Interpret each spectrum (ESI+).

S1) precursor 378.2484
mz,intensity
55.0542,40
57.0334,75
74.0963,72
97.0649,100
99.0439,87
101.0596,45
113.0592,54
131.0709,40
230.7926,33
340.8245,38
Fragment formulas: 131.0709 C6H11O3+, 113.0592 C6H9O2+, 101.0596 C5H9O2+, 99.0439 C5H7O2+, 97.0649 C6H9O+, 57.0334 C3H5O+. Composition C18H36NO7+; not identified further. Retention 29.8 min. Energy setting: 30.

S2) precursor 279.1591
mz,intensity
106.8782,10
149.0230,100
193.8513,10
Composition C16H23O4+; not identified further. Class: Benzene and substituted derivatives. Retention 29.8 min. Energy setting: 30.
Possible structures for C16H22O4 [M+H]+ (probability): 0.26 Dibutyl phthalate, CCCCOC(=O)c1ccccc1C(=O)OCCCC; 0.05 Diisobutyl phthalate, CC(C)COC(=O)c1ccccc1C(=O)OCC(C)C; 0.05 Octyl hydrogen phthalate, CCCCCCCCOC(=O)c1ccccc1C(=O)O; 0.64 none of these

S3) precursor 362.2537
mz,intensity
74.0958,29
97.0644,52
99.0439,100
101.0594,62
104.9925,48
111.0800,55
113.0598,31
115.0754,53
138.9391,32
Assigned ions: 115.0754 C6H11O2+, 111.0800 C7H11O+, 101.0594 C5H9O2+, 99.0439 C5H7O2+. Composition C18H36NO6+; not identified further. Retention 29.8 min. Energy setting: 30.

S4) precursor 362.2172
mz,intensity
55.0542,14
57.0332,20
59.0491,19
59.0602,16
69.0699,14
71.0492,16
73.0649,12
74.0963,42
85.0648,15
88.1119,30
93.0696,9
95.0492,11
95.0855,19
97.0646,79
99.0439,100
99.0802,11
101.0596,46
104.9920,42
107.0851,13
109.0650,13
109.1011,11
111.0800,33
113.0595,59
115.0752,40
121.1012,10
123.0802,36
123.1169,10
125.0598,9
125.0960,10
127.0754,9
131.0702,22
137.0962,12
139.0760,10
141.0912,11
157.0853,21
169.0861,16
Composition C17H32NO7+; not identified further. Retention 29.8 min. Energy setting: 30.

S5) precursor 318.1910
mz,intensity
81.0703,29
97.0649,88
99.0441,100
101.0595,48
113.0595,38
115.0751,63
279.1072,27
Peaks explained: 115.0751 C6H11O2+, 101.0595 C5H9O2+, 99.0441 C5H7O2+, 97.0649 C6H9O+. Best ion formula, uncertain: C15H28NO6+. Retention 29.8 min. Energy setting: 30.

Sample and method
Species: Caenorhabditis elegans
Mass spectrometer: Thermo Orbitrap ID-X Tribrid
Sample: time: day 1 adult; material: whole worms (day 1 adults); genotype: osm-8(dr170) mutant; method: positive mode lipidomics, C18; medium: NGM plates with OP50, 51 mM NaCl; chromatography: Reversed phase; Thermo Accucore Vanquish C18+ UHPLC (100 x 2.1mm, 1.5um)
Title: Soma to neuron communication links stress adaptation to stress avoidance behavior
